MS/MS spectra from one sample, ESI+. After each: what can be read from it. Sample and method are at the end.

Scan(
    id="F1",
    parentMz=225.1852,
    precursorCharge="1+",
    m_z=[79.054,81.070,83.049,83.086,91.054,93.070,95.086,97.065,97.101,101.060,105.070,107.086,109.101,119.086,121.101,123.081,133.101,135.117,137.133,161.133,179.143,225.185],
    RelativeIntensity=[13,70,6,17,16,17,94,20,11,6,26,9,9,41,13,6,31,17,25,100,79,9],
    label=["C6H7+","C6H9+","C5H7O+","C6H11+","C7H7+","C7H9+","C7H11+","C6H9O+","C7H13+","C5H9O2+","C8H9+","C8H11+","C8H13+","C9H11+","","C8H11O+","","C10H15+","C10H17+","C12H17+","C12H19O+","C14H25O2+ (precursor)"]
)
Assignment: Composition C14H25O2+; not identified further. Observed at 697 s.

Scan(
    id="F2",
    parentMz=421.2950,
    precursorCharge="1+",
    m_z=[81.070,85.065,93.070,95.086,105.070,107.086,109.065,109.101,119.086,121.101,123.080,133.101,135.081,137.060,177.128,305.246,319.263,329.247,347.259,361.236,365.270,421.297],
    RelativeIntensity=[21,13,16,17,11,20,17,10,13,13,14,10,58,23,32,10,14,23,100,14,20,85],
    label=["C6H9+","C5H9O+","C7H9+","C7H11+","C8H9+","C8H11+","C7H9O+","C8H13+","C9H11+","","C8H11O+","","C9H11O+","C8H9O2+","C12H17O+","","C21H35O2+","C22H33O2+","C22H35O3+","","C22H37O4+","C25H41O5+ (precursor)"]
)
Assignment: Tentative composition C25H41O5+. Observed at 698 s.

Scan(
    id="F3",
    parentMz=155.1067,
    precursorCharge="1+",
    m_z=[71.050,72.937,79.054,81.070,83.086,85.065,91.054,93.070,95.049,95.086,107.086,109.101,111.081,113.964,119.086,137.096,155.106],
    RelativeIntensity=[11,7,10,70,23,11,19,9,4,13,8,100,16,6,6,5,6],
    label=["C4H7O+","","C6H7+","C6H9+","C6H11+","C5H9O+","C7H7+","C7H9+","C6H7O+","C7H11+","C8H11+","C8H13+","C7H11O+","","C9H11+","C9H13O+","C9H15O2+ (precursor)"]
)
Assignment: Composition C9H15O2+; not identified further. Observed at 700 s.

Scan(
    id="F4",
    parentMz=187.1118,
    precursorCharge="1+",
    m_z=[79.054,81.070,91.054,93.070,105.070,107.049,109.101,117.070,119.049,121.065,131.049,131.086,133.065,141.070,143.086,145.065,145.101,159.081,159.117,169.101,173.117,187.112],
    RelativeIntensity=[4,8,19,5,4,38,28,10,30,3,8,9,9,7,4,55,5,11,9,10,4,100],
    label=["C6H7+","C6H9+","C7H7+","C7H9+","C8H9+","C7H7O+","","C9H9+","C8H7O+","C8H9O+","C9H7O+","C10H11+","C9H9O+","C11H9+","C11H11+","C10H9O+","C11H13+","C11H11O+","C12H15+","C13H13+","","C13H15O+ (precursor)"]
)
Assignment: Composition C13H15O+; not identified further. Observed at 702 s.

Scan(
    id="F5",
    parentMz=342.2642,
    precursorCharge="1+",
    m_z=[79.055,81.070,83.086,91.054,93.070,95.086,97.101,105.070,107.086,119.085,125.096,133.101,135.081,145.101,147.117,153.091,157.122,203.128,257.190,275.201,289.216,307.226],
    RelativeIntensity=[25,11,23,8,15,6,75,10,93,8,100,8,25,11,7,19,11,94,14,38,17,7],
    label=["C6H7+","C6H9+","C6H11+","C7H7+","C7H9+","C7H11+","C7H13+","C8H9+","C8H11+","C9H11+","C8H13O+","","C9H11O+","C11H13+","C11H15+","C9H13O2+","C9H17O2+","C10H19O4+","C18H25O+","C18H27O2+","C19H29O2+","C19H31O3+"]
)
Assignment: Composition C19H36NO4+; not identified further. Observed at 702 s.

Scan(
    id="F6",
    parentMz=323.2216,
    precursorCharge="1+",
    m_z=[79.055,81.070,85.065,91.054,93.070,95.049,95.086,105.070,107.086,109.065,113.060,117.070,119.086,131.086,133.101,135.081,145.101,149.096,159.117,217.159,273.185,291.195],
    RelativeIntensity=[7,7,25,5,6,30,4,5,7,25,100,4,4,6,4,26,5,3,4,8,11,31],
    label=["C6H7+","C6H9+","C5H9O+","C7H7+","C7H9+","C6H7O+","C7H11+","C8H9+","C8H11+","C7H9O+","C6H9O2+","","C9H11+","C10H11+","","C9H11O+","C11H13+","","","C15H21O+","C18H25O2+","C18H27O3+"]
)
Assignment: Composition C19H31O4+; not identified further. Observed at 704 s.

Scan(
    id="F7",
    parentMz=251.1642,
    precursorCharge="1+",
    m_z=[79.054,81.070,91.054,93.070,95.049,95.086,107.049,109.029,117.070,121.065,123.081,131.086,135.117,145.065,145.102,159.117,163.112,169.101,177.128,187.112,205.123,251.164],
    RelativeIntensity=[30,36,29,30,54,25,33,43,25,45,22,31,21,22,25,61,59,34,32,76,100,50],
    label=["C6H7+","C6H9+","C7H7+","C7H9+","C6H7O+","C7H11+","C7H7O+","C6H5O2+","C9H9+","C8H9O+","C8H11O+","C10H11+","C10H15+","","C11H13+","C12H15+","C11H15O+","C13H13+","C12H17O+","C13H15O+","C13H17O2+","C15H23O3+ (precursor)"]
)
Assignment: Composition C15H23O3+; not identified further. Observed at 704 s.

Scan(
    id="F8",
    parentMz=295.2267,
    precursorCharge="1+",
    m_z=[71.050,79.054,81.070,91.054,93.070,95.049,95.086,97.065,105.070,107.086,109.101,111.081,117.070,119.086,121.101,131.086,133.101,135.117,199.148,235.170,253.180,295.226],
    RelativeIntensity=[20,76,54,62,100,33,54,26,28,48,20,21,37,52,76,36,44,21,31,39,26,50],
    label=["C4H7O+","C6H7+","C6H9+","C7H7+","C7H9+","C6H7O+","C7H11+","C6H9O+","C8H9+","C8H11+","C8H13+","C7H11O+","C9H9+","C9H11+","","C10H11+","","C10H15+","C15H19+","C15H23O2+","C15H25O3+","C18H31O3+ (precursor)"]
)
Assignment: Composition C18H31O3+; not identified further. Observed at 704 s.

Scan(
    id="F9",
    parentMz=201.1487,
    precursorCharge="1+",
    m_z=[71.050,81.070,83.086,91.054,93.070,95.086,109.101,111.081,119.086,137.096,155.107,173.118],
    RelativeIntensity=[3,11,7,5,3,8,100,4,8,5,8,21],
    label=["","C6H9+","C6H11+","C7H7+","","C7H11+","C8H13+","C7H11O+","C9H11+","C9H13O+","C9H15O2+","C9H17O3+"]
)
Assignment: Composition C11H21O3+; not identified further. Likely class: Fatty Acyls. Observed at 708 s.

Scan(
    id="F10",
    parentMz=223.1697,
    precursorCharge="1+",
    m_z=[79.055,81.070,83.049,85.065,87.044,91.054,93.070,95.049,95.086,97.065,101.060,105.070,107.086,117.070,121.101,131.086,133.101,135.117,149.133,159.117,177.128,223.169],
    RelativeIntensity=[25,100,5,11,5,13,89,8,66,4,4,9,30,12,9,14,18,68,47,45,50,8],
    label=["C6H7+","C6H9+","C5H7O+","C5H9O+","C4H7O2+","C7H7+","C7H9+","C6H7O+","C7H11+","C6H9O+","C5H9O2+","C8H9+","C8H11+","C9H9+","","","","C10H15+","C11H17+","C12H15+","C12H17O+","C14H23O2+ (precursor)"]
)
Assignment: Composition C14H23O2+; not identified further. Observed at 709 s.

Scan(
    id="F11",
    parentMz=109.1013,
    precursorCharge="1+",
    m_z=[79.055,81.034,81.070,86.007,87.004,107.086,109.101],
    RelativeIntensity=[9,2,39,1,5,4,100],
    label=["C6H7+","","C6H9+","","","","C8H13+ (precursor)"]
)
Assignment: Composition C8H13+; not identified further. Possibly formed in the source. Observed at 709 s.

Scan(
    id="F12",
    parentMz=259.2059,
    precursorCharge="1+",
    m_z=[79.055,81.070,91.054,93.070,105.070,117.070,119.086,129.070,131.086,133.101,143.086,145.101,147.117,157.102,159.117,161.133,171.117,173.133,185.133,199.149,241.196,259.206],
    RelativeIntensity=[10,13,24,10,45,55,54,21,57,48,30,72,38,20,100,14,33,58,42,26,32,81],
    label=["C6H7+","C6H9+","C7H7+","C7H9+","C8H9+","C9H9+","C9H11+","C10H9+","C10H11+","","C11H11+","C11H13+","C11H15+","C12H13+","C12H15+","C12H17+","C13H15+","C13H17+","C14H17+","C15H19+","C18H25+","C18H27O+ (precursor)"]
)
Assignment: Composition C18H27O+; not identified further. Observed at 710 s.

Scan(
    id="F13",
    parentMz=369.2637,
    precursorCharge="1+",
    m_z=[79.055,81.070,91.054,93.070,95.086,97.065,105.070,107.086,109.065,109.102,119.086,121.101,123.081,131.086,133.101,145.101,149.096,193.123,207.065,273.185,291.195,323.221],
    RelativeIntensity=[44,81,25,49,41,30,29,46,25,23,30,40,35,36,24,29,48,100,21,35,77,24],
    label=["C6H7+","C6H9+","C7H7+","C7H9+","C7H11+","C6H9O+","C8H9+","C8H11+","C7H9O+","C8H13+","C9H11+","","C8H11O+","C10H11+","","C11H13+","C10H13O+","C12H17O2+","","C18H25O2+","C18H27O3+","C19H31O4+"]
)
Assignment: Composition C21H37O5+; not identified further. Observed at 710 s.

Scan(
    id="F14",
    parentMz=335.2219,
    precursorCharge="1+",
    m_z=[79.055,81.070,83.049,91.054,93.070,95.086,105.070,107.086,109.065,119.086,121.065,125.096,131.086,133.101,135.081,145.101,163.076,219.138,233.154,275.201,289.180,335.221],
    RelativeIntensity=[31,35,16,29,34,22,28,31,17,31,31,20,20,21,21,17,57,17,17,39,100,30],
    label=["C6H7+","C6H9+","C5H7O+","C7H7+","C7H9+","C7H11+","C8H9+","C8H11+","C7H9O+","C9H11+","C8H9O+","C8H13O+","C10H11+","","C9H11O+","C11H13+","C10H11O2+","C14H19O2+","C15H21O2+","C18H27O2+","C18H25O3+","C20H31O4+ (precursor)"]
)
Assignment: Composition C20H31O4+; not identified further. Observed at 712 s.

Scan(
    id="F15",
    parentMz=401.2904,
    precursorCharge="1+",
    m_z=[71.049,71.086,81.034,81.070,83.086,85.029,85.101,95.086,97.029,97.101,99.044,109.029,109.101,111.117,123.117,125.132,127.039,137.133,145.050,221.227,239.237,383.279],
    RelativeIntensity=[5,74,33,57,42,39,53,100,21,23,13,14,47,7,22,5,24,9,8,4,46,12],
    label=["C4H7O+","C5H11+","C5H5O+","C6H9+","C6H11+","C4H5O2+","C6H13+","C7H11+","C5H5O2+","C7H13+","C5H7O2+","","C8H13+","C8H15+","C9H15+","C9H17+","C6H7O3+","C10H17+","C6H9O4+","C16H29+","C16H31O+",""]
)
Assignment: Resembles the [M+H]+ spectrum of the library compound (CCCCCCCCCCCCCCCC(=O)OCC(O)c1oc(O)c(O)c1O, m/z 415.2690); the precursor differs by +H2 -O. So [M+H]+ of C22H40O6. Treat the relationship as a lead only. Observed at 714 s.

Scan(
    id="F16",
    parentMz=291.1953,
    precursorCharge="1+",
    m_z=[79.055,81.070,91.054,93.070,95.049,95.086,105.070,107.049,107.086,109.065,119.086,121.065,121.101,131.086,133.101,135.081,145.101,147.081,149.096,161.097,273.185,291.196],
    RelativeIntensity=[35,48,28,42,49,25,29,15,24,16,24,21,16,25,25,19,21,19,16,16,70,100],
    label=["C6H7+","C6H9+","C7H7+","C7H9+","C6H7O+","C7H11+","C8H9+","C7H7O+","C8H11+","C7H9O+","C9H11+","C8H9O+","","C10H11+","","C9H11O+","C11H13+","C10H11O+","C10H13O+","C11H13O+","C18H25O2+","C18H27O3+ (precursor)"]
)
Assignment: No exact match. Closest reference: 8-[3-oxo-2-[(E)-pent-2-enyl]cyclopenten-1-yl]octanoic acid, CCC=CCC1=C(CCCCCCCC(=O)O)CCC1=O ([M+H]+ 293.2111), shifted by -2.0157 (-H2). Formula C18H26O3, [M+H]+. Probably two fewer hydrogens (one more ring or double bond); the site is not known. The formula is firmer than the structure. Observed at 714 s.

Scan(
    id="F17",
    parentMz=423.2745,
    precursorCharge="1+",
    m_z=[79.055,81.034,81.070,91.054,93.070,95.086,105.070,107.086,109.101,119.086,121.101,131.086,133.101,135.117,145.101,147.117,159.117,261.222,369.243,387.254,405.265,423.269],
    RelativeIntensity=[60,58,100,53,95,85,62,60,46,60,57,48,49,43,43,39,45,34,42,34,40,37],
    label=["C6H7+","C5H5O+","C6H9+","C7H7+","C7H9+","C7H11+","C8H9+","C8H11+","C8H13+","C9H11+","","C10H11+","","C10H15+","C11H13+","C11H15+","C12H15+","C18H29O+","C24H33O3+","C24H35O4+","C24H37O5+",""]
)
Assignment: Composition C24H39O6+; not identified further. Observed at 715 s.

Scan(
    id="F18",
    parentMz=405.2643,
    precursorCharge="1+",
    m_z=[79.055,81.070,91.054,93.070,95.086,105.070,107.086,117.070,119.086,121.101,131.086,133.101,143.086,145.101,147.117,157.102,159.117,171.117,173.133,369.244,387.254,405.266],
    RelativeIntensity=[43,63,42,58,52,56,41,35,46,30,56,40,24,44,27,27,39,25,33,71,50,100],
    label=["C6H7+","C6H9+","C7H7+","C7H9+","C7H11+","C8H9+","C8H11+","C9H9+","C9H11+","","C10H11+","","C11H11+","C11H13+","C11H15+","C12H13+","C12H15+","C13H15+","C13H17+","C24H33O3+","C24H35O4+","C24H37O5+ (precursor)"]
)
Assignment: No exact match. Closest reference: Bufalin, CC12CCC(O)CC1CCC1C2CCC2(C)C(c3ccc(=O)oc3)CCC12O ([M+H]+ 387.2530), shifted by +18.0106 (+H2O). That gives C24H37O5+. Reads as water added: a hydrated form, or a less dehydrated ion of the same compound. The scaffold is a hypothesis. Co-elutes with F17, which gives this ion as a fragment: possibly formed in the source. Observed at 715 s.

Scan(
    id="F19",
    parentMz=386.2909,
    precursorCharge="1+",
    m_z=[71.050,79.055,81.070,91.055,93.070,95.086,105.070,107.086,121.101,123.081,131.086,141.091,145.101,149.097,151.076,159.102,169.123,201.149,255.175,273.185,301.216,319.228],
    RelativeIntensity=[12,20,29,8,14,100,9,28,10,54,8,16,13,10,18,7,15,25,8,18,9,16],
    label=["C4H7O+","C6H7+","C6H9+","C7H7+","C7H9+","C7H11+","C8H9+","C8H11+","","C8H11O+","C10H11+","C8H13O2+","C11H13+","C10H13O+","C9H11O2+","C8H15O3+","C10H17O2+","C11H21O3+","C18H23O+","C18H25O2+","C20H29O2+","C20H31O3+"]
)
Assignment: Composition C21H40NO5+; not identified further. Observed at 715 s.

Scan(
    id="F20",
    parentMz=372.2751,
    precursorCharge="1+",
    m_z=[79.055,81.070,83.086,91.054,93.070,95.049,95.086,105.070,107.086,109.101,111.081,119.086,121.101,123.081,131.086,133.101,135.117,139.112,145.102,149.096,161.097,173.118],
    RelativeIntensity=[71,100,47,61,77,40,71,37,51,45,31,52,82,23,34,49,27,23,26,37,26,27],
    label=["C6H7+","C6H9+","C6H11+","C7H7+","C7H9+","C6H7O+","C7H11+","C8H9+","C8H11+","C8H13+","C7H11O+","C9H11+","","C8H11O+","C10H11+","","C10H15+","","C11H13+","C10H13O+","C11H13O+",""]
)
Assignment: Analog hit: MG 18:3 | [M+NH4]+ | delta +1.9793 | +O -CH2. Ion C20H38NO5+, neutral C20H34O5. The scaffold is a hypothesis. Observed at 716 s.

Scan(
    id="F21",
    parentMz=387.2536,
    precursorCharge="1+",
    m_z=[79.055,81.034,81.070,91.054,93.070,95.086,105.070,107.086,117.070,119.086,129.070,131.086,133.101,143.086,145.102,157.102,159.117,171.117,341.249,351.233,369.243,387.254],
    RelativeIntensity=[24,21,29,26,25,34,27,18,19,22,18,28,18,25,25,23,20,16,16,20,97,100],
    label=["C6H7+","C5H5O+","C6H9+","C7H7+","C7H9+","C7H11+","C8H9+","C8H11+","C9H9+","C9H11+","C10H9+","C10H11+","","C11H11+","C11H13+","C12H13+","C12H15+","C13H15+","C23H33O2+","C24H31O2+","C24H33O3+","C24H35O4+ (precursor)"]
)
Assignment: Composition C24H35O4+; not identified further. Likely class: Steroids and steroid derivatives. Observed at 716 s.

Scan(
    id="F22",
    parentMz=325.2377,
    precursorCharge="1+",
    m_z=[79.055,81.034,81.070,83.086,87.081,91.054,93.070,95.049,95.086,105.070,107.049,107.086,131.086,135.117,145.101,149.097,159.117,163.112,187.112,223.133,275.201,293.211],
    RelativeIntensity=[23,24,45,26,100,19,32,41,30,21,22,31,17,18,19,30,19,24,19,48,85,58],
    label=["C6H7+","C5H5O+","C6H9+","C6H11+","C5H11O+","C7H7+","C7H9+","C6H7O+","C7H11+","C8H9+","C7H7O+","C8H11+","C10H11+","C10H15+","C11H13+","C10H13O+","C12H15+","C11H15O+","","C13H19O3+","C18H27O2+","C18H29O3+"]
)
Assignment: Composition C19H33O4+; not identified further. Observed at 716 s.

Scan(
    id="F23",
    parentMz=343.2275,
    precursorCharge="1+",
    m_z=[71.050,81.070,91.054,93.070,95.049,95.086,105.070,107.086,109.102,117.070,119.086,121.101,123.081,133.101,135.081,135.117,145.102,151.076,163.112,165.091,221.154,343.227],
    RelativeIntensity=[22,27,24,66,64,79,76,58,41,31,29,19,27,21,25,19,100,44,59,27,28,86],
    label=["C4H7O+","C6H9+","C7H7+","C7H9+","C6H7O+","C7H11+","C8H9+","C8H11+","C8H13+","C9H9+","C9H11+","","C8H11O+","","C9H11O+","C10H15+","C11H13+","C9H11O2+","C11H15O+","C10H13O2+","C14H21O2+","C22H31O3+ (precursor)"]
)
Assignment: Composition C22H31O3+; not identified further. Observed at 716 s.

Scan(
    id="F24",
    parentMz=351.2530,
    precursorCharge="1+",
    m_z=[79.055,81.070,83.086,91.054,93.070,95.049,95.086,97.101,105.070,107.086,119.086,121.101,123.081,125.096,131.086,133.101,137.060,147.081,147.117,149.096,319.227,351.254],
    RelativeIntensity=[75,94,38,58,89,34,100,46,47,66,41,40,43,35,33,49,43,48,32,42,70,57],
    label=["C6H7+","C6H9+","C6H11+","C7H7+","C7H9+","C6H7O+","C7H11+","C7H13+","C8H9+","C8H11+","C9H11+","","C8H11O+","C8H13O+","C10H11+","","C8H9O2+","C10H11O+","C11H15+","C10H13O+","","C21H35O4+ (precursor)"]
)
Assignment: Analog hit: FA 18:3;O | [M+H]+ | delta +56.0262 | +C3H4O. That gives C21H34O4 ([M+H]+). The scaffold is a hypothesis. Observed at 717 s.

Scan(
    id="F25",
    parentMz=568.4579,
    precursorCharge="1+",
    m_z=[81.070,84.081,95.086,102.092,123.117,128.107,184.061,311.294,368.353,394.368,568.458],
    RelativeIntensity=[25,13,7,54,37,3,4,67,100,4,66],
    label=["C6H9+","C5H10N+","C7H11+","C5H12NO+","C9H15+","","C8H10NO4+","C20H39O2+","C23H46NO2+","","C33H62NO6+ (precursor)"]
)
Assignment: Composition C33H62NO6+; not identified further. Likely class: Fatty Acyls. Observed at 718 s.

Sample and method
Species named by the depositors: Solanum lycopersicum
Instrument: Q Exactive
Extract: methanol-water (1:1)
Method: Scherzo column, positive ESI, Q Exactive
Material: soil
Dataset: Tomato Endophyte Positive Mode
Accession: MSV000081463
